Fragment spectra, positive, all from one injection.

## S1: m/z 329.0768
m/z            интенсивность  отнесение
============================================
152.048        0.04
192.073        0.05
196.040        0.05
224.043        0.04
237.064        0.04
249.066        0.23           C15H9N2O2+
250.068        0.06
265.060        0.21           C15H9N2O3+
266.068        0.05
283.074        0.06           C15H11N2O4+
293.056        1.00           C16H9N2O4+
294.059        0.15
311.066        0.52           C16H11N2O5+
312.071        0.10
Call: Ion C16H13N2O6+, likely [M+H]+ of C16H12N2O6; structure open. RT = 92 s.
Structure candidates for C16H12N2O6 [M+H]+, most likely first: 0.11 Actinocin, Cc1c2oc3c(C)ccc(C(=O)O)c3nc-2c(C(=O)O)c(N)c1=O | 0.89 other

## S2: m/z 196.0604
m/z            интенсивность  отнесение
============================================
107.048        0.02
108.045        0.85           C6H6NO+
109.049        0.05
110.060        0.02           C6H8NO+
122.060        0.03
135.042        0.04
136.040        1.00           C7H6NO2+
137.042        0.14
138.040        0.02
150.055        0.07           C8H8NO2+
151.060        0.02
178.050        0.39           C9H8NO3+
179.053        0.06
196.060        0.02           C9H10NO4+ precursor
Call: Tentative: N-Acetyl Mesalazine (C9H9NO4, [M+H]+), CC(=O)Nc1ccc(O)c(C(=O)O)c1, or a close isomer. RT = 121 s

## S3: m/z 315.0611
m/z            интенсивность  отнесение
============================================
180.977        0.05
190.020        0.08
195.055        0.14           C12H7N2O+
208.030        0.05
223.051        0.05           C13H7N2O2+
226.036        0.09           C9H8NO6+
235.052        0.19
236.056        0.08
251.044        0.16
252.052        0.07
279.041        1.00
280.044        0.18
297.051        0.31           C15H9N2O5+
298.052        0.05
Call: Ion C15H11N2O6+, likely [M+H]+ of C15H10N2O6; structure open. RT = 122 s

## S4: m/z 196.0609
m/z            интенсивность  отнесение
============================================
108.045        0.94           C6H6NO+
109.030        0.03
109.048        0.08
110.061        0.05           C6H8NO+
122.060        0.03
136.040        1.00           C7H6NO2+
137.043        0.12
138.047        0.02
150.056        0.07           C8H8NO2+
152.070        0.03           C8H10NO2+
154.048        0.02           C7H8NO3+
178.049        0.36           C9H8NO3+
179.052        0.06
196.061        0.03           C9H10NO4+ precursor
Call: Formula C9H9NO4, ion [M+H]+. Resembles N-Acetyl Mesalazine (C(=O)(O)c1cc(NC(C)=O)ccc1O) but not peak for peak; possibly an isomer. RT = 129 s

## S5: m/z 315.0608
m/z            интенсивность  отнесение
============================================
190.016        0.05
195.055        0.07           C12H7N2O+
207.053        0.07
208.033        0.05
223.049        0.06           C13H7N2O2+
226.038        0.05
235.049        0.36
236.052        0.05
251.045        0.25
252.046        0.05
279.039        1.00
280.043        0.20
297.049        0.49           C15H9N2O5+
298.055        0.14
Call: Ion C15H11N2O6+, likely [M+H]+ of C15H10N2O6; structure open. RT = 129 s

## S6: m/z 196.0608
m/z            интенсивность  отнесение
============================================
92.050         0.01
108.045        0.85           C6H6NO+
109.031        0.03
109.048        0.07
110.061        0.04           C6H8NO+
122.060        0.02
136.040        1.00           C7H6NO2+
137.042        0.09
150.055        0.04           C8H8NO2+
152.070        0.03           C8H10NO2+
154.053        0.02
178.050        0.34           C9H8NO3+
179.053        0.06
180.054        0.01
Call: Tentative: N-Acetyl Mesalazine (C9H9NO4, [M+H]+), CC(=O)Nc1ccc(O)c(C(=O)O)c1, or a close isomer. Compound class: Benzenoids / Benzene and substituted derivatives. RT = 130 s

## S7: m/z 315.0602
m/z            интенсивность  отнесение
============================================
179.061        0.08           C12H7N2+
190.017        0.11
195.053        0.13
207.053        0.09
226.036        0.09           C9H8NO6+
235.051        0.35
236.049        0.06
251.045        0.19
253.049        0.06
279.041        1.00
280.043        0.16
281.052        0.07
297.051        0.48           C15H9N2O5+
298.053        0.15
Call: Ion C15H11N2O6+, likely [M+H]+ of C15H10N2O6; structure open. RT = 130 s

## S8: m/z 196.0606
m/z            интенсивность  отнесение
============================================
108.045        0.88           C6H6NO+
109.048        0.06
110.072        0.09
115.946        0.04
126.975        0.04
130.998        0.04
135.045        0.12
136.040        1.00           C7H6NO2+
137.023        0.06
137.044        0.09
138.042        0.04
138.067        0.08
150.053        0.11           C8H8NO2+
178.051        0.45           C9H8NO3+
Call: [M+H]+ of C9H9NO4. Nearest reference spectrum N-Acetyl Mesalazine, Oc1ccc(NC(C)=O)cc1C(=O)O; the fit is partial, so an isomer is as likely. RT = 162 s

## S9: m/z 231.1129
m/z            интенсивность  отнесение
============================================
103.051        0.13
116.060        0.14
130.067        0.53           C9H8N+
143.073        0.45
144.078        0.19
146.057        0.14
154.065        0.33           C11H8N+
155.070        0.16
156.079        0.48
157.088        0.25
158.097        1.00           C11H12N+
159.101        0.22
167.074        0.18
168.079        0.83           C12H10N+
Call: Level 3: C13H14N2O2 | [M+H]+ | Tetrahydroharman-3-carboxylic acid or isomer | CC1NC(C(=O)O)Cc2c1[nH]c1ccccc21. RT = 167 s

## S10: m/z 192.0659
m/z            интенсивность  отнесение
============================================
105.990        0.10
117.055        0.10
118.065        0.16           C8H8N+
126.954        0.10
128.049        1.00           C9H6N+
129.048        0.27
131.935        0.10
132.046        0.29           C8H6NO+
135.043        0.15           C8H7O2+
146.060        0.96           C9H8NO+
146.091        0.13
147.066        0.27
148.060        0.17
150.091        0.10
Call: Ion C10H10NO3+, likely [M+H]+ of C10H9NO3; structure open. RT = 179 s.
Structure candidates for C10H9NO3 [M+H]+, most likely first: 0.10 (2-oxo-2,3-dihydro-1H-indol-3-yl)acetic acid, O=C(O)CC1C(O)=Nc2ccccc21 | 0.90 other

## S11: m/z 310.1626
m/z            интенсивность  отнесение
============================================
119.048        0.25           C8H7O+
120.044        0.09           C7H6NO+
129.104        0.12
147.042        0.16
148.044        0.09
167.094        0.09
175.038        0.37
207.065        0.46           C11H11O4+
230.079        0.09           C13H12NO3+
235.862        0.09
251.091        1.00           C13H15O5+
252.093        0.34
253.097        0.10
272.885        0.09
Call: Composition C16H24NO5+; not identified further. RT = 185 s

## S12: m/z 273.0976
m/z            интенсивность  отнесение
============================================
131.062        0.07           C8H7N2+
143.061        0.08           C9H7N2+
158.072        0.19           C9H8N3+
159.056        0.12           C9H7N2O+
169.038        0.08
186.066        0.23           C10H8N3O+
187.051        0.08           C10H7N2O2+
199.097        0.08           C11H11N4+
211.096        0.07
214.062        0.27           C11H8N3O2+
215.063        0.07
227.095        0.13           C12H11N4O+
255.087        1.00           C13H11N4O2+
256.092        0.16
Call: Ion C13H13N4O3+, likely [M+H]+ of C13H12N4O3; structure open. RT = 193 s

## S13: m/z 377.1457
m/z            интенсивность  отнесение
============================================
172.086        0.14           C10H10N3+
187.119        0.03
190.101        0.03
191.072        0.04           C11H11O3+
198.066        0.08           C11H8N3O+
200.082        0.06           C11H10N3O+
201.122        0.03
216.077        0.13           C11H10N3O2+
228.117        0.03
243.087        1.00
244.092        0.11
245.092        0.04
359.134        0.06           C17H19N4O5+
377.144        0.25           C17H21N4O6+ precursor
Call: C17H20N4O6, seen as [M+H]+; assigned to Riboflavin, Cc1cc2nc3c(=O)[nH]c(=O)nc-3n(CC(O)C(O)C(O)CO)c2cc1C. Class: Pteridines and derivatives. RT = 196 s.
Structure candidates for C17H20N4O6 [M+H]+, most likely first: 0.91 Riboflavin, Cc1cc2nc3c(=O)[nH]c(=O)nc-3n(CC(O)C(O)C(O)CO)c2cc1C | 0.09 other

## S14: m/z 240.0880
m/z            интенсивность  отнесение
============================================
106.066        0.22           C7H8N+
107.040        0.15
134.062        0.42           C8H8NO+
135.031        0.89
136.038        0.10           C7H6NO2+
136.901        0.10
153.045        0.31
154.939        0.11
162.054        1.00           C9H8NO2+
163.059        0.09
180.069        0.35
188.010        0.11
197.010        0.10
198.025        0.11
Call: Ion C11H14NO5+, likely [M+H]+ of C11H13NO5; structure open. RT = 204 s

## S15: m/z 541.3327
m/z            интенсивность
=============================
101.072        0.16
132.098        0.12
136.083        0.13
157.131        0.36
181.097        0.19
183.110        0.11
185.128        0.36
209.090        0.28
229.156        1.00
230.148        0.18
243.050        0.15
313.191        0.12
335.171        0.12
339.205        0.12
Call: No annotation. RT = 214 s

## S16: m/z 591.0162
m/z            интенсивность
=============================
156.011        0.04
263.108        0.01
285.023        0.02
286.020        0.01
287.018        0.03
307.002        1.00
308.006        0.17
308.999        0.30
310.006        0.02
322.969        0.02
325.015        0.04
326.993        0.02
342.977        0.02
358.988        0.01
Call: Composition C20H18Cl2N8NaO4S2+; not identified further. Class: Benzene and substituted derivatives. RT = 218 s

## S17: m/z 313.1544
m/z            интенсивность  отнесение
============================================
103.055        0.18           C8H7+
103.124        0.08
120.081        1.00           C8H10N+
121.087        0.14
130.062        0.06
132.980        0.07
133.056        0.10
136.036        0.06
156.015        0.06
161.001        0.10
161.085        0.06
237.998        0.06
239.046        0.07
270.069        0.06
Call: Ion C18H21N2O3+, likely [M+H]+ of C18H20N2O3; structure open. RT = 227 s.
Structure candidates for C18H20N2O3 [M+H]+, most likely first: 0.35 Phe-Phe, NC(Cc1ccccc1)C(=O)NC(Cc1ccccc1)C(=O)O | 0.65 other

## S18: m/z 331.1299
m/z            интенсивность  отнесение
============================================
108.082        0.39           C7H10N+
144.079        0.10
146.024        0.14
195.083        0.12           C14H11O+
225.098        0.15
253.096        0.12           C15H13N2O2+
254.100        0.16
257.133        0.13
285.125        0.14           C16H17N2O3+
295.106        0.37           C17H15N2O3+
296.107        0.14
313.117        1.00           C17H17N2O4+
314.123        0.11
331.126        0.28           C17H19N2O5+ precursor
Call: Ion C17H19N2O5+, likely [M+H]+ of C17H18N2O5; structure open. RT = 247 s

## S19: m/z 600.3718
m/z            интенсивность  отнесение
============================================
143.118        0.44           C7H15N2O+
171.113        1.00           C8H15N2O2+
203.138        0.18
228.135        0.20           C10H18N3O3+
242.150        0.57           C11H20N3O3+
243.151        0.16
270.177        0.09           C8H24N5O5+
299.173        0.16
313.226        0.14
341.219        0.08
359.226        0.09
370.243        0.11
398.240        0.10
483.330        0.10           C23H43N6O5+
Call: Ion C27H50N7O8+, likely [M+H]+ of C27H49N7O8; structure open. RT = 247 s

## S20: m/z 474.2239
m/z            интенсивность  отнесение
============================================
120.080        0.03
126.092        0.04           C7H12NO+
138.089        0.02
144.084        0.02
148.044        0.02
196.093        0.02
281.092        0.11           C16H13N2O3+
282.093        0.04
299.102        0.99           C16H15N2O4+
300.106        0.22
301.107        0.02
317.113        1.00           C16H17N2O5+
318.115        0.20
319.117        0.03
Call: Composition C24H32N3O7+; not identified further. RT = 254 s

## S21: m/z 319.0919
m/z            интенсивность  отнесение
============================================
171.093        0.14           C11H11N2+
196.095        0.22
199.087        0.19           C12H11N2O+
213.101        0.13           C13H13N2O+
227.081        0.41           C13H11N2O2+
228.098        0.13
241.096        0.26           C14H13N2O2+
255.075        1.00           C14H11N2O3+
256.085        0.13
283.072        0.42           C15H11N2O4+
284.078        0.15
301.080        0.96           C15H13N2O5+
302.087        0.16
319.090        0.24           C15H15N2O6+ precursor
Call: Ion C15H15N2O6+, likely [M+H]+ of C15H14N2O6; structure open. RT = 255 s

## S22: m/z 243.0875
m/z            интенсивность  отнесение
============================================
103.055        0.10           C8H7+
118.065        0.09           C8H8N+
130.065        0.12           C9H8N+
145.076        0.26           C9H9N2+
157.063        0.06
170.071        0.34           C10H8N3+
172.087        0.93           C10H10N3+
173.089        0.11
198.066        1.00           C11H8N3O+
199.070        0.09
200.080        0.17           C11H10N3O+
216.076        0.39           C11H10N3O2+
217.079        0.06
243.087        0.44           C12H11N4O2+ precursor
Call: [M+H]+ of lumichrome (C12H10N4O2); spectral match. Cc1cc2nc3[nH]c(=O)[nH]c(=O)c3nc2cc1C. RT = 260 s

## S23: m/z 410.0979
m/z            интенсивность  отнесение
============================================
160.037        0.08
292.069        0.06
318.089        0.10           C18H12N3O3+
320.066        0.15           C17H10N3O4+
321.065        0.07
329.056        0.11
330.085        0.15
346.081        0.16           C19H12N3O4+
374.076        1.00           C20H12N3O5+
375.080        0.25
376.078        0.06
392.088        0.97           C20H14N3O6+
393.091        0.24
410.097        0.21           C20H16N3O7+ precursor
Call: Ion C20H16N3O7+, likely [M+H]+ of C20H15N3O7; structure open. RT = 261 s

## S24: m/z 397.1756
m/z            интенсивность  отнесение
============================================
117.070        0.07           C9H9+
118.066        0.20           C8H8N+
130.064        0.06           C9H8N+
131.073        0.09
144.081        0.09           C10H10N+
146.096        0.06           C10H12N+
164.071        0.17           C9H10NO2+
190.086        0.79           C11H12NO2+
191.089        0.10
235.107        0.04           C12H15N2O3+
351.170        1.00           C21H23N2O3+
352.173        0.23
353.174        0.04
397.176        0.06           C22H25N2O5+ precursor
Call: Tentative: Benazeprilat (C22H24N2O5, [M+H]+), O=C(O)CN1C(=O)C(NC(CCc2ccccc2)C(=O)O)CCc2ccccc21, or a close isomer. Compound class: Carboxylic acids and derivatives. RT = 262 s

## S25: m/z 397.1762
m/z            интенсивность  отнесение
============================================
117.071        0.10           C9H9+
118.066        0.25           C8H8N+
130.068        0.05
131.074        0.08
132.081        0.04
144.082        0.12           C10H10N+
146.096        0.10           C10H12N+
162.091        0.06           C10H12NO+
164.071        0.20           C9H10NO2+
190.086        1.00           C11H12NO2+
191.090        0.15
351.170        0.96           C21H23N2O3+
352.173        0.20
397.174        0.06           C22H25N2O5+ precursor
Call: C22H24N2O5, [M+H]+: Benazeprilat or an isomer (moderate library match). O=C(O)CN1C(=O)C(NC(CCc2ccccc2)C(=O)O)CCc2ccccc21. Belongs to Organic acids and derivatives > Carboxylic acids and derivatives. RT = 263 s

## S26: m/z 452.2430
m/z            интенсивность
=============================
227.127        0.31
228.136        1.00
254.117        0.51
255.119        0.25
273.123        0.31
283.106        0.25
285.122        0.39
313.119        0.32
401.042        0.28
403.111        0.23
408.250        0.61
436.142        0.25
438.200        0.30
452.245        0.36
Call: Not annotated. RT = 297 s

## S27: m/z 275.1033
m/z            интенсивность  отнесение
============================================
122.060        0.13           C7H8NO+
158.094        0.10
173.109        0.10           C11H13N2+
186.086        0.10
189.101        0.10           C11H13N2O+
201.065        0.09           C11H9N2O2+
201.101        0.20           C12H13N2O+
202.106        0.07
213.102        0.07           C13H13N2O+
229.096        0.47           C13H13N2O2+
230.102        0.08
257.091        1.00           C14H13N2O3+
258.095        0.24
275.101        0.10           C14H15N2O4+ precursor
Call: Ion C14H15N2O4+, likely [M+H]+ of C14H14N2O4; structure open. Class: Pyridines and derivatives. RT = 324 s

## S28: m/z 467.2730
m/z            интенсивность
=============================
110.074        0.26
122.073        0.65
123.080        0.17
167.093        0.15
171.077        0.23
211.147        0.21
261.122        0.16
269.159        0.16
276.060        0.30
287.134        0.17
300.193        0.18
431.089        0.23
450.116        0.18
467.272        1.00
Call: Unassigned. RT = 331 s

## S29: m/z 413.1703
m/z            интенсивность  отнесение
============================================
262.079        0.05
265.062        0.06
287.134        0.04
331.216        0.04
333.162        0.07           C21H21N2O2+
335.125        0.04
349.152        0.05
377.150        1.00           C22H21N2O4+
378.152        0.24
379.154        0.10
395.159        0.53           C22H23N2O5+
396.164        0.19
397.157        0.05
413.174        0.07           C22H25N2O6+ precursor
Call: Ion C22H25N2O6+, likely [M+H]+ of C22H24N2O6; structure open. RT = 345 s

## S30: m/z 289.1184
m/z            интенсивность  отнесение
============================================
108.082        0.12           C7H10N+
117.057        0.10
135.093        0.40           C8H11N2+
143.086        0.11           C11H11+
153.105        0.12
227.080        0.10           C13H11N2O2+
228.083        0.12
229.096        0.17           C13H13N2O2+
243.114        1.00           C14H15N2O2+
244.124        0.10
254.045        0.11
271.107        0.30           C15H15N2O3+
272.116        0.19
289.117        0.23           C15H17N2O4+ precursor
Call: Ion C15H17N2O4+, likely [M+H]+ of C15H16N2O4; structure open. RT = 347 s

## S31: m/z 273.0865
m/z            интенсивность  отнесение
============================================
120.048        0.10
171.091        0.23           C11H11N2+
185.069        0.09
187.086        0.11           C11H11N2O+
199.087        0.56           C12H11N2O+
200.083        0.09
212.060        0.15
227.081        0.69           C13H11N2O2+
228.087        0.12
229.097        0.11           C13H13N2O2+
240.051        0.19
255.075        1.00           C14H11N2O3+
256.080        0.16
257.086        0.17
Call: Ion C14H13N2O4+, likely [M+H]+ of C14H12N2O4; structure open. RT = 349 s

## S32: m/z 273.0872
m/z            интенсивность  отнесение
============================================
154.066        0.11           C11H8N+
171.093        0.26           C11H11N2+
183.093        0.13           C12H11N2+
184.066        0.14
187.085        0.14           C11H11N2O+
199.086        0.49           C12H11N2O+
201.100        0.11           C12H13N2O+
211.086        0.13           C13H11N2O+
227.082        0.58           C13H11N2O2+
240.053        0.13
255.076        1.00           C14H11N2O3+
256.081        0.18
257.087        0.16
273.089        0.11           C14H13N2O4+ precursor
Call: Ion C14H13N2O4+, likely [M+H]+ of C14H12N2O4; structure open. RT = 350 s

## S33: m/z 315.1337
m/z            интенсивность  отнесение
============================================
160.078        0.15           C10H10NO+
199.085        0.25           C12H11N2O+
199.119        0.27
210.093        0.31           C14H12NO+
211.105        0.16
212.092        0.35           C10H14NO4+
213.101        0.16           C13H13N2O+
225.101        0.17           C14H13N2O+
227.118        1.00           C14H15N2O+
240.089        0.20
253.131        0.23
255.111        0.27           C15H15N2O2+
272.113        0.30
299.138        0.29
Call: Ion C17H19N2O4+, likely [M+H]+ of C17H18N2O4; structure open. RT = 357 s

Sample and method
Organism or sample type: Homo sapiens
Instrument: maXis
Study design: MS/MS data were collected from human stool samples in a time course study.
Run details: material: stool; method: maXis instrument, MS/MS
Project: Human Stool Study from Human Stool
